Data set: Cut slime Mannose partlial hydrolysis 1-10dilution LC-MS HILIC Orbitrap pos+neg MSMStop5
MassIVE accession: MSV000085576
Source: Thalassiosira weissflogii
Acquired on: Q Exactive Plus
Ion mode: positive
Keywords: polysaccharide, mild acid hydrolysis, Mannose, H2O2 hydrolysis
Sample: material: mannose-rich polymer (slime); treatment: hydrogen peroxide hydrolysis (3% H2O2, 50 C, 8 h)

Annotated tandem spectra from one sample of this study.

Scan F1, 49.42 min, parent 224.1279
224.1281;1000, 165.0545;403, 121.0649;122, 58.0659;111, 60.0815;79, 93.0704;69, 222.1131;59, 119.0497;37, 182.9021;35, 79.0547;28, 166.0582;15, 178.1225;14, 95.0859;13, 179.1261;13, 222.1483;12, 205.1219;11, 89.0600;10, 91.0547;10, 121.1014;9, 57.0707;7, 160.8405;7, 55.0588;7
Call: Composition C12H18NO3+; not identified further.
Annotated peaks: 58.0659 C3H8N+; 60.0815 C3H10N+; 79.0547 C6H7+; 93.0704 C7H9+; 119.0497 C8H7O+; 121.0649 C8H9O+; 165.0545 C9H9O3+ loss of C3H9N; 224.1281 C12H18NO3+ precursor

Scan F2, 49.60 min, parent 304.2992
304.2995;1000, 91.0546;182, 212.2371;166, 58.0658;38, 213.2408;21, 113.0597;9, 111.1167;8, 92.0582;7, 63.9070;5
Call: [M]+ of C21H38N: Benzododecinium, CCCCCCCCCCCC[N+](C)(C)Cc1ccccc1, or an isomer much like it. Class: Benzene and substituted derivatives.
Annotated peaks: 58.0658 C3H8N+; 91.0546 C7H7+; 111.1167 C8H15+; 212.2371 C14H30N+ loss of C7H8; 304.2995 C21H38N+ precursor
Possible structures for C21H38N [M]+ (probability): Benzododecinium, CCCCCCCCCCCC[N+](C)(C)Cc1ccccc1: 95%; other: 5%

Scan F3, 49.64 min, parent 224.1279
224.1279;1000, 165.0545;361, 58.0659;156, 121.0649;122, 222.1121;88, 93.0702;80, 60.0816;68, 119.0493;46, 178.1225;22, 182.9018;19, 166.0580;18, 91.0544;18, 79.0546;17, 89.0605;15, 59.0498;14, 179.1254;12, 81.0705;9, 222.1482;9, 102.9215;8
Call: Composition C12H18NO3+; not identified further.
Annotated peaks: 58.0659 C3H8N+; 60.0816 C3H10N+; 79.0546 C6H7+; 91.0544 C7H7+; 93.0702 C7H9+; 119.0493 C8H7O+; 121.0649 C8H9O+; 165.0545 C9H9O3+ loss of C3H9N; 178.1225 C11H16NO+ loss of CH2O2; 224.1279 C12H18NO3+ precursor

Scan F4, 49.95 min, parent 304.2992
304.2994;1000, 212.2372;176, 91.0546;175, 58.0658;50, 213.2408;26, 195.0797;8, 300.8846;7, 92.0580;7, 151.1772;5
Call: [M]+ of C21H38N: Benzododecinium, CCCCCCCCCCCC[N+](C)(C)Cc1ccccc1, or an isomer much like it. Class: Benzene and substituted derivatives.
Annotated peaks: 58.0658 C3H8N+; 91.0546 C7H7+; 212.2372 C14H30N+ loss of C7H8; 304.2994 C21H38N+ precursor
Possible structures for C21H38N [M]+ (probability): Benzododecinium, CCCCCCCCCCCC[N+](C)(C)Cc1ccccc1: 95%; other: 5%

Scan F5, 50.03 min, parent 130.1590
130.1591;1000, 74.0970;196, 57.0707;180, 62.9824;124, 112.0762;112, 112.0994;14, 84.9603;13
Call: Composition C8H20N+; not identified further. Class: Organonitrogen compounds.
Annotated peaks: 57.0707 C4H9+ loss of C4H11N; 74.0970 C4H12N+ loss of C4H8; 130.1591 C8H20N+ precursor

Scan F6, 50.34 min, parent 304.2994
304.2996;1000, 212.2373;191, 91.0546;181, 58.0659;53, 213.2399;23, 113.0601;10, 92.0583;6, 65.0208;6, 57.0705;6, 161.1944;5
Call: [M]+ of C21H38N: Benzododecinium, CCCCCCCCCCCC[N+](C)(C)Cc1ccccc1, or an isomer much like it.
Annotated peaks: 58.0659 C3H8N+; 91.0546 C7H7+; 212.2373 C14H30N+ loss of C7H8; 304.2996 C21H38N+ precursor
Possible structures for C21H38N [M]+ (probability): Benzododecinium, CCCCCCCCCCCC[N+](C)(C)Cc1ccccc1: 95%; other: 5%

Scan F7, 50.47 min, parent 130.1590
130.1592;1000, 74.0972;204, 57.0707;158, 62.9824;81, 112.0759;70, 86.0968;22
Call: Composition C8H20N+; not identified further.
Annotated peaks: 57.0707 C4H9+ loss of C4H11N; 74.0972 C4H12N+ loss of C4H8; 86.0968 C5H12N+ loss of C3H8; 130.1592 C8H20N+ precursor

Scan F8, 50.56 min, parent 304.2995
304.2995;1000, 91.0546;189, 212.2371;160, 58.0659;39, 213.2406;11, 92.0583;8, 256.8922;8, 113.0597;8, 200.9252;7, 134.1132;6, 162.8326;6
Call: [M]+ of C21H38N: Benzododecinium, CCCCCCCCCCCC[N+](C)(C)Cc1ccccc1, or an isomer much like it.
Annotated peaks: 58.0659 C3H8N+; 91.0546 C7H7+; 212.2371 C14H30N+ loss of C7H8; 304.2995 C21H38N+ precursor
Possible structures for C21H38N [M]+ (probability): Benzododecinium, CCCCCCCCCCCC[N+](C)(C)Cc1ccccc1: 95%; other: 5%

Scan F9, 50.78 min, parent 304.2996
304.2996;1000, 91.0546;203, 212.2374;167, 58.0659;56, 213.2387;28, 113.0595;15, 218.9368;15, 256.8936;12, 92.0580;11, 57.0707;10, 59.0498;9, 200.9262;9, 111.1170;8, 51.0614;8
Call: [M]+ of C21H38N: Benzododecinium, CCCCCCCCCCCC[N+](C)(C)Cc1ccccc1, or an isomer much like it.
Annotated peaks: 57.0707 C4H9+; 58.0659 C3H8N+; 91.0546 C7H7+; 212.2374 C14H30N+ loss of C7H8; 304.2996 C21H38N+ precursor
Possible structures for C21H38N [M]+ (probability): Benzododecinium, CCCCCCCCCCCC[N+](C)(C)Cc1ccccc1: 94%; other: 6%

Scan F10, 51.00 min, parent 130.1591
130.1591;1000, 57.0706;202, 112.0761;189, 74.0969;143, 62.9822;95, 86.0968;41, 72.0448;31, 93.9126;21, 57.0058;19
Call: Composition C8H20N+; not identified further.
Annotated peaks: 57.0706 C4H9+ loss of C4H11N; 74.0969 C4H12N+ loss of C4H8; 86.0968 C5H12N+ loss of C3H8; 130.1591 C8H20N+ precursor

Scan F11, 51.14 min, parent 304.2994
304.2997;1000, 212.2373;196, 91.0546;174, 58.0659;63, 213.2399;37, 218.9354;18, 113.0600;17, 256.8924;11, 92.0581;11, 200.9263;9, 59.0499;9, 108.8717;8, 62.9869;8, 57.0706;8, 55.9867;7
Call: [M]+ of C21H38N: Benzododecinium, CCCCCCCCCCCC[N+](C)(C)Cc1ccccc1, or an isomer much like it.
Annotated peaks: 58.0659 C3H8N+; 91.0546 C7H7+; 212.2373 C14H30N+ loss of C7H8; 304.2997 C21H38N+ precursor
Possible structures for C21H38N [M]+ (probability): Benzododecinium, CCCCCCCCCCCC[N+](C)(C)Cc1ccccc1: 93%; other: 7%

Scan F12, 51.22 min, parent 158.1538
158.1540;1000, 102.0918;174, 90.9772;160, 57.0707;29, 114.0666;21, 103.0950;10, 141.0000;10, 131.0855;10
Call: Likely formula C9H19NO ([M+H]+, ion C9H20NO+).
Annotated peaks: 57.0707 C4H9+; 102.0918 C5H12NO+ loss of C4H8; 158.1540 C9H20NO+ precursor

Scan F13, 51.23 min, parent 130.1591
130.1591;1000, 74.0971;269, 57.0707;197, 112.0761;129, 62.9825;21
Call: Composition C8H20N+; not identified further.
Annotated peaks: 57.0707 C4H9+ loss of C4H11N; 74.0971 C4H12N+ loss of C4H8; 130.1591 C8H20N+ precursor

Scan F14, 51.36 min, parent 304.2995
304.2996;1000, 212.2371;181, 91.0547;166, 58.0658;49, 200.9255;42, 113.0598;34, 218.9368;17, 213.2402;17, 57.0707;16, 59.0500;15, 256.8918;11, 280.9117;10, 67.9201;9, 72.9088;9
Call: [M]+ of C21H38N: Benzododecinium, CCCCCCCCCCCC[N+](C)(C)Cc1ccccc1, or an isomer much like it.
Annotated peaks: 57.0707 C4H9+; 58.0658 C3H8N+; 91.0547 C7H7+; 212.2371 C14H30N+ loss of C7H8; 304.2996 C21H38N+ precursor
Possible structures for C21H38N [M]+ (probability): Benzododecinium, CCCCCCCCCCCC[N+](C)(C)Cc1ccccc1: 92%; other: 8%

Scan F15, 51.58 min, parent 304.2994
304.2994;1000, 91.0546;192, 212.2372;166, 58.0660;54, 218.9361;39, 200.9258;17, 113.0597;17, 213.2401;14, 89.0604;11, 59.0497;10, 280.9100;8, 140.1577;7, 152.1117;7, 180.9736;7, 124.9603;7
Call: [M]+ of C21H38N: Benzododecinium, CCCCCCCCCCCC[N+](C)(C)Cc1ccccc1, or an isomer much like it. Class: Benzene and substituted derivatives.
Annotated peaks: 58.0660 C3H8N+; 91.0546 C7H7+; 212.2372 C14H30N+ loss of C7H8; 304.2994 C21H38N+ precursor
Possible structures for C21H38N [M]+ (probability): Benzododecinium, CCCCCCCCCCCC[N+](C)(C)Cc1ccccc1: 93%; other: 7%

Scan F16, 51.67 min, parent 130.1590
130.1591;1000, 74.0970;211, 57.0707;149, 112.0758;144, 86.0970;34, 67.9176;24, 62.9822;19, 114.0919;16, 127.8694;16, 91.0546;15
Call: Composition C8H20N+; not identified further. Class: Organonitrogen compounds.
Annotated peaks: 57.0707 C4H9+ loss of C4H11N; 74.0970 C4H12N+ loss of C4H8; 86.0970 C5H12N+ loss of C3H8; 130.1591 C8H20N+ precursor

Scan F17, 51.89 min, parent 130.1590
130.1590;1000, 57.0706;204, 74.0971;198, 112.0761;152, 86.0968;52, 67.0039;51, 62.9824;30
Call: Composition C8H20N+; not identified further.
Annotated peaks: 57.0706 C4H9+ loss of C4H11N; 74.0971 C4H12N+ loss of C4H8; 86.0968 C5H12N+ loss of C3H8; 130.1590 C8H20N+ precursor

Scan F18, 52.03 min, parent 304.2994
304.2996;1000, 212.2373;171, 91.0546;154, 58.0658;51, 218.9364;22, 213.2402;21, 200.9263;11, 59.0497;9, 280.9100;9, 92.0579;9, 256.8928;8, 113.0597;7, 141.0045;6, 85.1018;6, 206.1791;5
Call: [M]+ of C21H38N: Benzododecinium, CCCCCCCCCCCC[N+](C)(C)Cc1ccccc1, or an isomer much like it.
Annotated peaks: 58.0658 C3H8N+; 91.0546 C7H7+; 212.2373 C14H30N+ loss of C7H8; 304.2996 C21H38N+ precursor
Possible structures for C21H38N [M]+ (probability): Benzododecinium, CCCCCCCCCCCC[N+](C)(C)Cc1ccccc1: 93%; other: 7%

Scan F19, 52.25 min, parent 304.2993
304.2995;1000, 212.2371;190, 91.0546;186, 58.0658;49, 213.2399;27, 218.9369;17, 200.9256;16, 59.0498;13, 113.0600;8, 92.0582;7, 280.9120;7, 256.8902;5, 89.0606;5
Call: [M]+ of C21H38N: Benzododecinium, CCCCCCCCCCCC[N+](C)(C)Cc1ccccc1, or an isomer much like it. Class: Benzene and substituted derivatives.
Annotated peaks: 58.0658 C3H8N+; 91.0546 C7H7+; 212.2371 C14H30N+ loss of C7H8; 304.2995 C21H38N+ precursor
Possible structures for C21H38N [M]+ (probability): Benzododecinium, CCCCCCCCCCCC[N+](C)(C)Cc1ccccc1: 94%; other: 6%

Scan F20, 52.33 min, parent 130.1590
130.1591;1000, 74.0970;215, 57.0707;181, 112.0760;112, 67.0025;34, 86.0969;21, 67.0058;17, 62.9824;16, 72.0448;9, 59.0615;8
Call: Composition C8H20N+; not identified further.
Annotated peaks: 57.0707 C4H9+ loss of C4H11N; 74.0970 C4H12N+ loss of C4H8; 86.0969 C5H12N+ loss of C3H8; 130.1591 C8H20N+ precursor

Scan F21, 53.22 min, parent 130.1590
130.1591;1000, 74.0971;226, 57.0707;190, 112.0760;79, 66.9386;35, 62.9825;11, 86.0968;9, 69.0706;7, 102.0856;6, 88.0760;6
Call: Composition C8H20N+; not identified further.
Annotated peaks: 57.0707 C4H9+ loss of C4H11N; 74.0971 C4H12N+ loss of C4H8; 130.1591 C8H20N+ precursor

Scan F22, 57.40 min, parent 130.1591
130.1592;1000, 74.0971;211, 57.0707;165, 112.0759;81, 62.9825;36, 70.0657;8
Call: Composition C8H20N+; not identified further.
Annotated peaks: 57.0707 C4H9+ loss of C4H11N; 74.0971 C4H12N+ loss of C4H8; 130.1592 C8H20N+ precursor
